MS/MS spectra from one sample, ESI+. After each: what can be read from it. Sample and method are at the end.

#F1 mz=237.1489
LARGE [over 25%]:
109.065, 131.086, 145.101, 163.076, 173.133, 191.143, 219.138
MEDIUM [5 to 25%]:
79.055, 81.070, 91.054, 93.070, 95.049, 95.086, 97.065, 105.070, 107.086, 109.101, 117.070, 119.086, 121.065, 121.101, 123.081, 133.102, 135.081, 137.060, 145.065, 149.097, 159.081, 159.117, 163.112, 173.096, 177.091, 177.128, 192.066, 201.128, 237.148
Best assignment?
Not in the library, but it fragments like Damsin (C=C1C(=O)OC2C1CCC(C)C1CCC(=O)C12C) offset by -12.0000 = -C. So [M+H]+ of C14H20O3. The scaffold is a hypothesis. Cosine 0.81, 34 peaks. Observed at 10.3 min.
Annotated peaks: 79.055 C6H7+; 81.070 C6H9+; 91.054 C7H7+; 93.070 C7H9+; 95.086 C7H11+; 97.065 C6H9O+; 105.070 C8H9+; 107.086 C8H11+; 109.065 C7H9O+; 109.101 C8H13+; 117.070 C9H9+; 119.086 C9H11+; 121.065 C8H9O+; 121.101 C9H13+; 123.081 C8H11O+; 131.086 C10H11+; 133.102 C10H13+; 135.081 C9H11O+; 145.101 C11H13+ (C3H8O3 lost); 149.097 C10H13O+ (C4H8O2 lost); 159.081 C11H11O+ (C3H10O2 lost); 159.117 C12H15+ (C2H6O3 lost); 163.076 C10H11O2+ (C4H10O lost); 163.112 C11H15O+ (C3H6O2 lost); 173.096 C12H13O+ (C2H8O2 lost); 173.133 C13H17+ (CH2O2 + H2O lost); 177.091 C11H13O2+ (C3H8O lost); 177.128 C12H17O+ (C2H4O2 lost); 191.143 C13H19O+ (CH2O2 lost); 201.128 C14H17O+ (2 H2O lost); 219.138 C14H19O2+ (H2O lost); 237.148 precursor

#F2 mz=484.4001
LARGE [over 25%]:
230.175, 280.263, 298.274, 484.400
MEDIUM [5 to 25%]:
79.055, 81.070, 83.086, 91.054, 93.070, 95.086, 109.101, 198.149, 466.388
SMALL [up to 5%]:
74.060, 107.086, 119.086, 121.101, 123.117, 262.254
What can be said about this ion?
Ion formula probably C28H54NO5+. Estimated probability 0.78. Observed at 11.0 min.
Annotated peaks: 74.060 C3H8NO+; 79.055 C6H7+; 81.070 C6H9+; 83.086 C6H11+; 91.054 C7H7+; 93.070 C7H9+; 95.086 C7H11+; 107.086 C8H11+; 109.101 C8H13+; 119.086 C9H11+; 121.101 C9H13+; 123.117 C9H15+; 198.149 C11H20NO2+; 230.175 C12H24NO3+; 262.254 C18H32N+; 280.263 C18H34NO+; 298.274 C18H36NO2+; 466.388 C28H52NO4+ (H2O lost); 484.400 precursor

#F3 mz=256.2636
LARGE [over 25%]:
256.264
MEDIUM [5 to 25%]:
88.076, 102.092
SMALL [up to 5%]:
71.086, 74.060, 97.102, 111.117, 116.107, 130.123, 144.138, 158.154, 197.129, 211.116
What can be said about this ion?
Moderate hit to Palmitamide, CCCCCCCCCCCCCCCC(N)=O; C16H33NO as [M+H]+. The formula is firmer than the structure. In shorthand, FA 16:0 amide. Chain isomers are possible. Belongs to Lipids and lipid-like molecules / Fatty Acyls. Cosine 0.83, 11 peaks. Observed at 14.3 min.
Annotated peaks: 71.086 C5H11+; 74.060 C3H8NO+; 88.076 C4H10NO+; 97.102 C7H13+; 102.092 C5H12NO+; 116.107 C6H14NO+; 130.123 C7H16NO+; 144.138 C8H18NO+; 158.154 C9H20NO+ (C7H14 lost); 256.264 precursor

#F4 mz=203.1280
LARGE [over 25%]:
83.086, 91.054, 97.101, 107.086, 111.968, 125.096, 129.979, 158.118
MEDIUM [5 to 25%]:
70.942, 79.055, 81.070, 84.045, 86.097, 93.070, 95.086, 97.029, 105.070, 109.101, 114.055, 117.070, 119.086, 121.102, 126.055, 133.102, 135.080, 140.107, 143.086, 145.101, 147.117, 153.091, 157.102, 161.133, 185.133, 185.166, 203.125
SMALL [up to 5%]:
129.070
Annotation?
Likely formula C10H18O4 ([M+H]+, ion C10H19O4+). Estimated probability 0.97. Observed at 13.1 min.
Ranked candidates for C10H18O4 [M+H]+: COC(=O)CCCCCCCC(=O)O (0.30); Sebacic acid, O=C(O)CCCCCCCCC(=O)O (0.15); none of these (0.55)
Annotated peaks: 79.055 C6H7+; 81.070 C6H9+; 83.086 C6H11+; 91.054 C7H7+; 93.070 C7H9+; 95.086 C7H11+; 97.029 C5H5O2+; 97.101 C7H13+; 105.070 C8H9+ (C2H10O4 lost); 107.086 C8H11+ (C2H8O4 lost); 109.101 C8H13+ (C2H6O4 lost); 117.070 C9H9+ (CH10O4 lost); 119.086 C9H11+ (CH8O4 lost); 121.102 C9H13+ (CH6O4 lost); 125.096 C8H13O+ (C2H6O3 lost); 135.080 C9H11O+ (CH8O3 lost); 153.091 C9H13O2+ (CH6O2 lost)

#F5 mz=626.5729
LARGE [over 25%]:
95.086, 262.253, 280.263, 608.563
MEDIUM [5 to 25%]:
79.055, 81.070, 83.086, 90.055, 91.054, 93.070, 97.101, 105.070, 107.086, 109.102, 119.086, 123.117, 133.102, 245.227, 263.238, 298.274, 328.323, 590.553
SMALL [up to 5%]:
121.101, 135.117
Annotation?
The ion is C38H76NO5+. Class: Sphingolipids. Estimated probability 1.00. Observed at 14.1 min.
Annotated peaks: 79.055 C6H7+; 81.070 C6H9+; 83.086 C6H11+; 90.055 C3H8NO2+; 91.054 C7H7+; 93.070 C7H9+; 95.086 C7H11+; 97.101 C7H13+; 105.070 C8H9+; 107.086 C8H11+; 109.102 C8H13+; 119.086 C9H11+; 121.101 C9H13+; 123.117 C9H15+; 133.102 C10H13+; 135.117 C10H15+; 245.227 C18H29+; 262.253 C18H32N+; 263.238 C18H31O+; 280.263 C18H34NO+; 298.274 C18H36NO2+; 328.323 C20H42NO2+; 590.553 C38H72NO3+ (2 H2O lost); 608.563 C38H74NO4+ (H2O lost)

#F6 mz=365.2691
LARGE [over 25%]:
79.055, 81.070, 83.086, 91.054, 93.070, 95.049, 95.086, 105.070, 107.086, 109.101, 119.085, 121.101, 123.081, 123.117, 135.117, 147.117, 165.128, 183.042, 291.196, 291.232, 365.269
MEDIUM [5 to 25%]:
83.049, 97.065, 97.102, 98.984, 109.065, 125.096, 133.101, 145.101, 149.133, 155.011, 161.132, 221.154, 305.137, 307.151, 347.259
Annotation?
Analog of FA 18:4; mass difference +88.0524, +C4H8O2. Formula C22H36O4, [M+H]+. The link is tentative. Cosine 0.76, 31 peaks. Observed at 12.2 min.
Annotated peaks: 79.055 C6H7+; 81.070 C6H9+; 83.049 C5H7O+; 83.086 C6H11+; 91.054 C7H7+; 93.070 C7H9+; 95.049 C6H7O+; 95.086 C7H11+; 97.102 C7H13+; 105.070 C8H9+; 107.086 C8H11+; 109.065 C7H9O+; 109.101 C8H13+; 119.085 C9H11+; 121.101 C9H13+; 123.081 C8H11O+; 123.117 C9H15+; 125.096 C8H13O+; 133.101 C10H13+; 135.117 C10H15+; 145.101 C11H13+; 147.117 C11H15+; 149.133 C11H17+; 161.132 C12H17+; 165.128 C11H17O+; 221.154 C14H21O2+; 347.259 C22H35O3+ (H2O lost); 365.269 precursor

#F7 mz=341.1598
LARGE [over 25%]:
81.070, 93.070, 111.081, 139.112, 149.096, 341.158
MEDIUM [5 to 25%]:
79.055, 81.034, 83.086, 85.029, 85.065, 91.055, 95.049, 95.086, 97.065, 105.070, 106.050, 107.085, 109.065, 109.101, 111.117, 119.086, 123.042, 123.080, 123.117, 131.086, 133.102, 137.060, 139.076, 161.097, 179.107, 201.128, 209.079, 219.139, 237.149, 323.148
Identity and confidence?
The ion is C17H25O7+. Estimated probability 0.92. Observed at 10.2 min.
Annotated peaks: 79.055 C6H7+; 81.034 C5H5O+; 81.070 C6H9+; 83.086 C6H11+; 85.029 C4H5O2+; 85.065 C5H9O+; 91.055 C7H7+; 93.070 C7H9+; 95.049 C6H7O+; 95.086 C7H11+; 97.065 C6H9O+; 105.070 C8H9+; 107.085 C8H11+; 109.065 C7H9O+; 109.101 C8H13+; 111.081 C7H11O+; 111.117 C8H15+; 119.086 C9H11+; 123.080 C8H11O+; 123.117 C9H15+; 131.086 C10H11+; 133.102 C10H13+; 137.060 C8H9O2+; 139.076 C8H11O2+; 139.112 C9H15O+; 149.096 C10H13O+; 161.097 C11H13O+; 179.107 C11H15O2+; 201.128 C14H17O+; 219.139 C14H19O2+; 237.149 C14H21O3+; 323.148 C17H23O6+ (H2O lost); 341.158 precursor

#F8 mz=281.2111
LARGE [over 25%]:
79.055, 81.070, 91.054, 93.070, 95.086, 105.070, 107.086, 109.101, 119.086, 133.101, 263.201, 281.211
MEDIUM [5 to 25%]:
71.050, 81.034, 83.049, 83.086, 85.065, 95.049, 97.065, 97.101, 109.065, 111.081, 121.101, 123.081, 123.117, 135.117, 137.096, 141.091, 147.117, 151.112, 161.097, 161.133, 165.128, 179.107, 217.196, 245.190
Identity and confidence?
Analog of 8-[3-oxo-2-[(E)-pent-2-enyl]cyclopenten-1-yl]octanoic acid (CCC=CCC1=C(CCCCCCCC(=O)O)CCC1=O); mass difference -12.0000, -C. That gives C17H28O3 ([M+H]+). Treat the relationship as a lead only. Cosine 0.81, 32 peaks. Observed at 13.2 min.
Annotated peaks: 79.055 C6H7+; 81.070 C6H9+; 83.049 C5H7O+; 83.086 C6H11+; 85.065 C5H9O+; 91.054 C7H7+; 93.070 C7H9+; 95.049 C6H7O+; 95.086 C7H11+; 97.065 C6H9O+; 97.101 C7H13+; 105.070 C8H9+; 107.086 C8H11+; 109.065 C7H9O+; 109.101 C8H13+; 111.081 C7H11O+; 119.086 C9H11+; 121.101 C9H13+; 123.081 C8H11O+; 123.117 C9H15+; 133.101 C10H13+; 135.117 C10H15+; 137.096 C9H13O+; 147.117 C11H15+; 151.112 C10H15O+; 161.133 C12H17+; 165.128 C11H17O+; 245.190 C17H25O+ (2 H2O lost); 263.201 C17H27O2+ (H2O lost); 281.211 precursor

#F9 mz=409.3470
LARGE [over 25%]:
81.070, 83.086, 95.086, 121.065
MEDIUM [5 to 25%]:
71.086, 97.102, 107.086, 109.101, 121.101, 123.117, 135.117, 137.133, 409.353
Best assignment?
The ion is C29H45O+. Class: Steroids and steroid derivatives. Estimated probability 1.00. Observed at 14.4 min.
Annotated peaks: 71.086 C5H11+; 81.070 C6H9+; 83.086 C6H11+; 95.086 C7H11+; 97.102 C7H13+; 107.086 C8H11+; 109.101 C8H13+; 121.065 C8H9O+; 121.101 C9H13+; 123.117 C9H15+; 135.117 C10H15+; 137.133 C10H17+

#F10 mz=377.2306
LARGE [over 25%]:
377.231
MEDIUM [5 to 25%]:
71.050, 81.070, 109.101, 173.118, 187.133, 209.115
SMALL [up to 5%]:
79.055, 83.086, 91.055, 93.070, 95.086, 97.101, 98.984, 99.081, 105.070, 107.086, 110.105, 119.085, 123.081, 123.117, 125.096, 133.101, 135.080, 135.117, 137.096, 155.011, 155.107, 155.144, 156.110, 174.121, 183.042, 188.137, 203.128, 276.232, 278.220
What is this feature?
The ion is C20H34NaO5+. Another ion of the same compound would help confirm this. Estimated probability 0.90. Observed at 11.6 min.
Annotated peaks: 71.050 C4H7O+; 79.055 C6H7+; 81.070 C6H9+; 83.086 C6H11+; 91.055 C7H7+; 93.070 C7H9+; 95.086 C7H11+; 97.101 C7H13+; 99.081 C6H11O+; 105.070 C8H9+; 107.086 C8H11+; 109.101 C8H13+; 119.085 C9H11+; 123.081 C8H11O+; 123.117 C9H15+; 125.096 C8H13O+; 133.101 C10H13+; 135.080 C9H11O+; 135.117 C10H15+; 137.096 C9H13O+; 155.107 C9H15O2+; 155.144 C10H19O+; 173.118 C9H17O3+; 187.133 C10H19O3+; 203.128 C10H19O4+; 209.115 C10H18NaO3+; 377.231 precursor

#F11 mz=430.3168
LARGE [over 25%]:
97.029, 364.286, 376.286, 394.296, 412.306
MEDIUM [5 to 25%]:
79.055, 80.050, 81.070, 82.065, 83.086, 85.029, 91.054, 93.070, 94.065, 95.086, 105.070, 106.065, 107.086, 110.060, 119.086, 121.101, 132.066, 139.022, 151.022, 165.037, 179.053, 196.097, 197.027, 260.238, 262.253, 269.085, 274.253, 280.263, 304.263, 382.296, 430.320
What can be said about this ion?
Ion formula probably C23H44NO6+. Estimated probability 0.54. Observed at 9.7 min.
Annotated peaks: 79.055 C6H7+; 80.050 C5H6N+; 81.070 C6H9+; 82.065 C5H8N+; 83.086 C6H11+; 85.029 C4H5O2+; 91.054 C7H7+; 93.070 C7H9+; 94.065 C6H8N+; 95.086 C7H11+; 97.029 C5H5O2+; 105.070 C8H9+; 106.065 C7H8N+; 107.086 C8H11+; 110.060 C6H8NO+; 119.086 C9H11+; 121.101 C9H13+; 132.066 C5H10NO3+; 196.097 C10H14NO3+; 262.253 C18H32N+; 280.263 C18H34NO+; 304.263 C20H34NO+; 364.286 C22H38NO3+ (CH6O3 lost); 376.286 C23H38NO3+ (3 H2O lost); 382.296 C22H40NO4+ (CH4O2 lost); 394.296 C23H40NO4+ (2 H2O lost); 412.306 C23H42NO5+ (H2O lost); 430.320 precursor

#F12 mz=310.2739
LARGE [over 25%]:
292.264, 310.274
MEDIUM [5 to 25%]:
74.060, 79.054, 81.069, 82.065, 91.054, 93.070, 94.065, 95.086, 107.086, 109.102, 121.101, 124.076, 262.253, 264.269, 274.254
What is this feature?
The ion is C19H36NO2+. Estimated probability 0.99. Observed at 9.7 min.
Annotated peaks: 74.060 C3H8NO+; 79.054 C6H7+; 81.069 C6H9+; 82.065 C5H8N+; 91.054 C7H7+; 93.070 C7H9+; 94.065 C6H8N+; 95.086 C7H11+; 107.086 C8H11+; 109.102 C8H13+; 121.101 C9H13+; 124.076 C7H10NO+; 262.253 C18H32N+ (CH4O2 lost); 264.269 C18H34N+ (CH2O2 lost); 274.254 C19H32N+ (2 H2O lost); 292.264 C19H34NO+ (H2O lost); 310.274 precursor

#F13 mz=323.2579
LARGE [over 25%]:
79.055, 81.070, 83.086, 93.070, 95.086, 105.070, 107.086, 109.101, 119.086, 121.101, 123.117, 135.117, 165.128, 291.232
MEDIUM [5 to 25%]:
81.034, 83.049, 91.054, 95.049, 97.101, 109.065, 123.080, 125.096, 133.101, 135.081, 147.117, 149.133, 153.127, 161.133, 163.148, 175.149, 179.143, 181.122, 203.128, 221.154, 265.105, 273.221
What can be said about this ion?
The ion is C20H35O3+. Estimated probability 1.00. Observed at 13.7 min.
Annotated peaks: 79.055 C6H7+; 81.034 C5H5O+; 81.070 C6H9+; 83.049 C5H7O+; 83.086 C6H11+; 91.054 C7H7+; 93.070 C7H9+; 95.049 C6H7O+; 95.086 C7H11+; 97.101 C7H13+; 105.070 C8H9+; 107.086 C8H11+; 109.065 C7H9O+; 109.101 C8H13+; 119.086 C9H11+; 121.101 C9H13+; 123.080 C8H11O+; 123.117 C9H15+; 125.096 C8H13O+; 133.101 C10H13+; 135.081 C9H11O+; 135.117 C10H15+; 147.117 C11H15+; 149.133 C11H17+; 153.127 C10H17O+; 161.133 C12H17+; 163.148 C12H19+; 165.128 C11H17O+; 175.149 C13H19+; 179.143 C12H19O+; 181.122 C11H17O2+; 221.154 C14H21O2+; 273.221 C19H29O+ (CH6O2 lost); 291.232 C19H31O2+ (CH4O lost)

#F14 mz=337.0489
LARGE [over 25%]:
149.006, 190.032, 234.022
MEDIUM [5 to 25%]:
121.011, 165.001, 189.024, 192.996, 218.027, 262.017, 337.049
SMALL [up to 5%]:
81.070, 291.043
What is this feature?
Likely formula C14H12N2O6S ([M+H]+, ion C14H13N2O6S+). Class: Carboxylic acids and derivatives. Estimated probability 0.99. Observed at 10.8 min.
Annotated peaks: 81.070 C6H9+; 121.011 C7H5S+; 149.006 C8H5OS+; 165.001 C8H5O2S+; 189.024 C10H7NOS+•; 190.032 C10H8NOS+; 192.996 C9H5O3S+; 218.027 C11H8NO2S+; 234.022 C11H8NO3S+; 262.017 C12H8NO4S+ (C2H5NO2 lost); 291.043 C13H11N2O4S+ (CH2O2 lost); 337.049 precursor

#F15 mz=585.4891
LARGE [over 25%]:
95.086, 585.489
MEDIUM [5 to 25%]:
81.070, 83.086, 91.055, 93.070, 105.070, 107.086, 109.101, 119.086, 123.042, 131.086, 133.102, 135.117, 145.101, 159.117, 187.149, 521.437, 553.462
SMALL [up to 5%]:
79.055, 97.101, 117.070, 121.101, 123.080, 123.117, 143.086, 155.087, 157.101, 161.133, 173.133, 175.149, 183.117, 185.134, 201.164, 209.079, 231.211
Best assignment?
The ion is C38H65O4+. Estimated probability 0.96. Observed at 13.3 min.
Annotated peaks: 79.055 C6H7+; 81.070 C6H9+; 83.086 C6H11+; 91.055 C7H7+; 93.070 C7H9+; 95.086 C7H11+; 97.101 C7H13+; 105.070 C8H9+; 107.086 C8H11+; 109.101 C8H13+; 117.070 C9H9+; 119.086 C9H11+; 121.101 C9H13+; 123.080 C8H11O+; 123.117 C9H15+; 131.086 C10H11+; 133.102 C10H13+; 135.117 C10H15+; 143.086 C11H11+; 145.101 C11H13+; 155.087 C12H11+; 157.101 C12H13+; 159.117 C12H15+; 161.133 C12H17+; 173.133 C13H17+; 175.149 C13H19+; 183.117 C14H15+; 187.149 C14H19+; 201.164 C15H21+; 231.211 C17H27+; 521.437 C36H57O2+ (C2H8O2 lost); 553.462 C37H61O3+ (CH4O lost); 585.489 precursor

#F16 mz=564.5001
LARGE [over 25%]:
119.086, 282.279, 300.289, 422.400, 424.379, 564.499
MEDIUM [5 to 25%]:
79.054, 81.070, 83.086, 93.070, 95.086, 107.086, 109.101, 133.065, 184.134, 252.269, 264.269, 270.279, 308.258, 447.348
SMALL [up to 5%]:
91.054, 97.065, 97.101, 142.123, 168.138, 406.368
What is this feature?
Ion formula probably C35H66NO4+. Estimated probability 0.55. Observed at 13.1 min.
Annotated peaks: 79.054 C6H7+; 81.070 C6H9+; 83.086 C6H11+; 91.054 C7H7+; 93.070 C7H9+; 95.086 C7H11+; 97.065 C6H9O+; 97.101 C7H13+; 107.086 C8H11+; 109.101 C8H13+; 119.086 C9H11+; 133.065 C9H9O+; 142.123 C8H16NO+; 168.138 C10H18NO+; 184.134 C10H18NO2+; 252.269 C17H34N+; 264.269 C18H34N+; 270.279 C17H36NO+; 282.279 C18H36NO+; 300.289 C18H38NO2+; 308.258 C19H34NO2+; 406.368 C26H48NO2+; 422.400 C27H52NO2+; 424.379 C26H50NO3+; 564.499 precursor

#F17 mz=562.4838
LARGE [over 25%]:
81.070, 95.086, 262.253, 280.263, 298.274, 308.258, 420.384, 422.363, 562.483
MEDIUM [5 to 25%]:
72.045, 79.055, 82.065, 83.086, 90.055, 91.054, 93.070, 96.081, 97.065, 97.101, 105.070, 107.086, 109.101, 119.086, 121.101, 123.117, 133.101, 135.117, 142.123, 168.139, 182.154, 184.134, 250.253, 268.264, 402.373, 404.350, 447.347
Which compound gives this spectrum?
Ion formula probably C35H64NO4+. Estimated probability 0.89. Observed at 12.9 min.
Annotated peaks: 72.045 C3H6NO+; 79.055 C6H7+; 81.070 C6H9+; 82.065 C5H8N+; 83.086 C6H11+; 90.055 C3H8NO2+; 91.054 C7H7+; 93.070 C7H9+; 95.086 C7H11+; 96.081 C6H10N+; 97.065 C6H9O+; 97.101 C7H13+; 105.070 C8H9+; 107.086 C8H11+; 109.101 C8H13+; 119.086 C9H11+; 121.101 C9H13+; 123.117 C9H15+; 133.101 C10H13+; 135.117 C10H15+; 142.123 C8H16NO+; 168.139 C10H18NO+; 182.154 C11H20NO+; 184.134 C10H18NO2+; 250.253 C17H32N+; 262.253 C18H32N+; 268.264 C17H34NO+; 280.263 C18H34NO+; 298.274 C18H36NO2+; 308.258 C19H34NO2+; 402.373 C27H48NO+; 420.384 C27H50NO2+; 422.363 C26H48NO3+; 447.347 C28H47O4+; 562.483 precursor

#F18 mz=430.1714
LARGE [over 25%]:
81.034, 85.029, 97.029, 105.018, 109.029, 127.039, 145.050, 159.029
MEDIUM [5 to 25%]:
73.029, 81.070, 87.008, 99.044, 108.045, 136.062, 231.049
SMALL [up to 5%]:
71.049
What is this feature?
Level 3: related to the [M+NH4]+ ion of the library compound, Cc1cc(OC2OC(COC(=O)CC(=O)O)C(O)C(O)C2O)c(C(C)C)cc1O, with -H2 (-2.0157 Da). Likely C19H24O10, observed as [M+NH4]+. The scaffold is a hypothesis. Observed at 10.0 min.
Annotated peaks: 71.049 C4H7O+; 73.029 C3H5O2+; 81.034 C5H5O+; 85.029 C4H5O2+; 87.008 C3H3O3+; 97.029 C5H5O2+; 99.044 C5H7O2+; 105.018 C3H5O4+; 108.045 C6H6NO+; 109.029 C6H5O2+; 127.039 C6H7O3+; 145.050 C6H9O4+; 159.029 C6H7O5+; 231.049 C9H11O7+

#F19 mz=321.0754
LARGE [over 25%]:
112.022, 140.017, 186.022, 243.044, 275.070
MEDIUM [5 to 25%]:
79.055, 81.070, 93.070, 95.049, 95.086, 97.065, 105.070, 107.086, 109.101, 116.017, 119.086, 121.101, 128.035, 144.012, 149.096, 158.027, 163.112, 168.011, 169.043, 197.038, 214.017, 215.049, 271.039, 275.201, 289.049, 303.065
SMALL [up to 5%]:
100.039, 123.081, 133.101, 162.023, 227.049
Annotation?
Likely formula C11H16N2O7S ([M+H]+, ion C11H17N2O7S+). Class: Carboxylic acids and derivatives. Estimated probability 0.96. Observed at 13.6 min.
Annotated peaks: 79.055 C6H7+; 81.070 C6H9+; 93.070 C7H9+; 95.049 C6H7O+; 95.086 C7H11+; 97.065 C6H9O+; 100.039 C4H6NO2+; 105.070 C8H9+; 107.086 C8H11+; 109.101 C8H13+; 112.022 C5H6NS+; 116.017 C4H6NOS+; 119.086 C9H11+; 121.101 C9H13+; 123.081 C8H11O+; 128.035 C5H6NO3+; 133.101 C10H13+; 140.017 C6H6NOS+; 144.012 C5H6NO2S+; 149.096 C10H13O+; 158.027 C6H8NO2S+; 162.023 C5H8NO3S+; 163.112 C11H15O+; 168.011 C7H6NO2S+; 169.043 C7H9N2OS+; 186.022 C7H8NO3S+; 197.038 C8H9N2O2S+; 214.017 C8H8NO4S+; 215.049 C8H11N2O3S+; 227.049 C9H11N2O3S+ (C2H6O4 lost); 243.044 C9H11N2O4S+ (C2H6O3 lost); 271.039 C10H11N2O5S+ (CH6O2 lost); 275.070 C10H15N2O5S+ (CH2O2 lost); 289.049 C10H13N2O6S+ (CH4O lost); 303.065 C11H15N2O6S+ (H2O lost)

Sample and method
Species named by the depositors: Solanum lycopersicum
Mass spectrometer: Q Exactive
Sample metadata: method: Scherzo column, positive ESI, Q Exactive; extract: methanol-water (1:1)
Title: Tomato Endophyte Positive Mode
